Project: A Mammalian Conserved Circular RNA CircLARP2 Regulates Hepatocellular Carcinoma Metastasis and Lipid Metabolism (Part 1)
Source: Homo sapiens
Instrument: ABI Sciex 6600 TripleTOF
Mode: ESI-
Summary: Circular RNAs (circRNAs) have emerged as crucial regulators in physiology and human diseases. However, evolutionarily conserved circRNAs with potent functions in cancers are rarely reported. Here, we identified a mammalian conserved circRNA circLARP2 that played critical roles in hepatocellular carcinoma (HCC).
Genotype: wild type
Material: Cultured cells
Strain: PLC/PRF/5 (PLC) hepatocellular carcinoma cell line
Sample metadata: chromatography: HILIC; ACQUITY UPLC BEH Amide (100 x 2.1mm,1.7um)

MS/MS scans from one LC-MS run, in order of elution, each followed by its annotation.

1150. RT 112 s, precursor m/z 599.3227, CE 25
599.3262 | 100 = C27H52O12P- (precursor) / 152.9955 | 68 = C3H6O5P- / 283.2655 | 28 = C18H35O2- / 315.0487 | 21 = C9H16O10P- / 241.0121 | 16 = C6H10O8P- / 213.8096 | 9 / 223.0016 | 6 = C6H8O7P- / 102.9559 | 4 / 78.9582 | 4
Assignment: Lipid: LPI 18:0 (C27H53O12P, [M-H]-). Branching and the place of the chain on the backbone are not determined.

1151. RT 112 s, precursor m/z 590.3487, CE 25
305.2499 | 100 = C20H33O2- / 530.3275 | 63 = C27H49NO7P- / 214.0820 | 17 / 224.0696 | 10 = C7H15NO5P- / 301.9100 | 8
Assignment: Lipid: LPC 20:3 (C28H52NO7P, [M+HCOO]-). Double-bond position and branching are not determined.

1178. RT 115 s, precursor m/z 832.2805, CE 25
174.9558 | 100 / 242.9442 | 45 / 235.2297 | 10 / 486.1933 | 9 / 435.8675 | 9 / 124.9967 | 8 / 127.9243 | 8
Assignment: No annotation.

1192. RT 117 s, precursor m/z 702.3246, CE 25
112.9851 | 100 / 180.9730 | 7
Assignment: Not annotated.

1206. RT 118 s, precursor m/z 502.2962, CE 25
305.2496 | 100 = C20H33O2- / 502.2957 | 24 = C25H45NO7P- (precursor) / 196.0385 | 17 = C5H11NO5P- / 174.9558 | 9 / 304.9146 | 8 / 214.0496 | 4 = C5H13NO6P-
Assignment: lysophosphatidylethanolamine; LPE 20:3; C25H46NO7P; [M-H]-.

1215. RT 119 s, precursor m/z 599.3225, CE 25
599.3232 | 100 = C27H52O12P- (precursor) / 283.2655 | 35 = C18H35O2- / 152.9956 | 32 = C3H6O5P- / 241.0126 | 21 = C6H10O8P- / 315.0501 | 17 = C9H16O10P- / 419.2573 | 8 = C21H40O6P- / 213.7517 | 2 / 78.9582 | 2
Assignment: Lipid: LPI 18:0 (C27H53O12P, [M-H]-). Branching and the place of the chain on the backbone are not determined.

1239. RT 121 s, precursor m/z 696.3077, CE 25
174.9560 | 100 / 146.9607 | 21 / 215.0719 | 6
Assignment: Unknown.

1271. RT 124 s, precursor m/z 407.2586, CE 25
407.2586 | 100 = C20H40O6P- (precursor) / 167.0115 | 36 = C4H8O5P- / 110.9845 | 14 / 239.2389 | 10 = C16H31O- / 78.9581 | 5 / 216.0094 | 4 / 375.2318 | 2 = C19H36O5P- / 83.0738 | 2 / 292.2337 | 2 / 112.9854 | 2
Assignment: Composition C20H40O6P-; not identified further.

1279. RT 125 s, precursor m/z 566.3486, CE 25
281.2498 | 100 = C18H33O2- / 506.3274 | 76 = C25H49NO7P- / 224.0695 | 9 = C7H15NO5P-
Assignment: Fragments are those of a lysophosphatidylcholine. Mass fits LPC 18:1, C26H52NO7P, as [M+HCOO]-. The chain is known only by its carbons and double bonds.

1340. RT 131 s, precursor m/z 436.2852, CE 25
436.2852 | 100 = C21H43NO6P- (precursor) / 196.0381 | 25 = C5H11NO5P- / 140.0115 | 11 = C2H7NO4P- / 239.2387 | 8 = C16H31O- / 78.9583 | 6 / 375.2314 | 5 = C19H36O5P- / 214.0773 | 2 / 174.9553 | 2 / 164.9272 | 1
Assignment: Composition C21H43NO6P-; not identified further. Likely class: Glycerophospholipids.

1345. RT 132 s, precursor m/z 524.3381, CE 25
464.3167 | 100 = C23H47NO6P- / 152.9956 | 14 = C3H6O5P- / 224.0697 | 10 = C7H15NO5P- / 437.2685 | 9 = C21H42O7P- / 174.9554 | 6
Assignment: Composition C25H51NO8P-; not identified further. Likely class: Glycerophospholipids.

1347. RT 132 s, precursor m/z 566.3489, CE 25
281.2497 | 100 = C18H33O2- / 506.3276 | 67 = C25H49NO7P- / 520.2369 | 25 / 223.9648 | 8 / 224.0706 | 8 = C7H15NO5P- / 294.8870 | 7 / 164.9275 | 5 / 278.9157 | 5
Assignment: LPC 18:1, C26H52NO7P, [M+HCOO]-; lysophosphatidylcholine by its class-specific fragments. Double-bond position and branching are not determined.

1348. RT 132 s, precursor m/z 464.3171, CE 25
464.3166 | 100 = C23H47NO6P- (precursor) / 224.0701 | 22 = C7H15NO5P- / 168.0428 | 7 = C4H11NO4P- / 78.9583 | 7 / 239.2384 | 7 = C16H31O- / 375.2317 | 4 = C19H36O5P- / 191.9458 | 3 / 174.9557 | 3 / 214.9603 | 3 / 393.2437 | 2
Assignment: Composition C23H47NO6P-; not identified further.

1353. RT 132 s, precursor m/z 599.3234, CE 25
599.3251 | 100 = C27H52O12P- (precursor) / 283.2660 | 38 = C18H35O2- / 539.3657 | 30 / 152.9956 | 27 = C3H6O5P- / 174.9565 | 25 / 241.0127 | 21 = C6H10O8P- / 242.9448 | 18 / 315.0512 | 12 / 418.9594 | 11 / 168.0419 | 10
Assignment: Level 3: LPI 18:0 | C27H53O12P | [M-H]-.

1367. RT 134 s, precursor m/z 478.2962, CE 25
281.2498 | 100 = C18H33O2- / 478.2971 | 28 = C23H45NO7P- (precursor) / 196.0381 | 10 = C5H11NO5P-
Assignment: LPE 18:1, C23H46NO7P, [M-H]-; lysophosphatidylethanolamine by its class-specific fragments.

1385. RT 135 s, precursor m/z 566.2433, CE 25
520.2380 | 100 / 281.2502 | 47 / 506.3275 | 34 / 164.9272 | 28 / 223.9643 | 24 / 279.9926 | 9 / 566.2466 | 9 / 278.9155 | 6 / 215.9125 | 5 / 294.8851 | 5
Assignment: Unknown.

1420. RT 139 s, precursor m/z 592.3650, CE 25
546.2503 | 100 / 307.2652 | 63 = C20H35O2- / 304.9159 | 44 / 532.3439 | 40 = C27H51NO7P- / 174.9563 | 39 / 112.9850 | 36 / 223.9633 | 24 / 164.9257 | 23 / 406.9549 | 22 / 468.7136 | 21
Assignment: [M+HCOO]- of LPC 20:2, C28H54NO7P (rule-based lipid annotation). Double-bond position and branching are not determined.

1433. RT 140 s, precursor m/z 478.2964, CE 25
281.2496 | 100 = C18H33O2- / 274.9045 | 14 / 196.0393 | 8 = C5H11NO5P- / 418.3122 | 7 / 301.9031 | 6 / 466.4246 | 5 / 168.0441 | 5 = C4H11NO4P- / 346.0202 | 5 / 197.1744 | 5
Assignment: Level 3: LPE 18:1 | C23H46NO7P | [M-H]-.

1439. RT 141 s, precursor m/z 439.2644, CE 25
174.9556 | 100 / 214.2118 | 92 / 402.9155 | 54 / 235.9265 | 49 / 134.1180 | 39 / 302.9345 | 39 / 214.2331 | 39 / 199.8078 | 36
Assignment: Not annotated.

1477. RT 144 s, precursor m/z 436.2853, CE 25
436.2854 | 100 = C21H43NO6P- (precursor) / 196.0381 | 26 = C5H11NO5P- / 140.0114 | 9 = C2H7NO4P- / 239.2384 | 7 = C16H31O- / 78.9582 | 6 / 213.9690 | 4 / 375.2315 | 3 = C19H36O5P- / 164.9269 | 2 / 174.9552 | 2 / 232.9160 | 1
Assignment: Composition C21H43NO6P-; not identified further. Likely class: Glycerophospholipids.
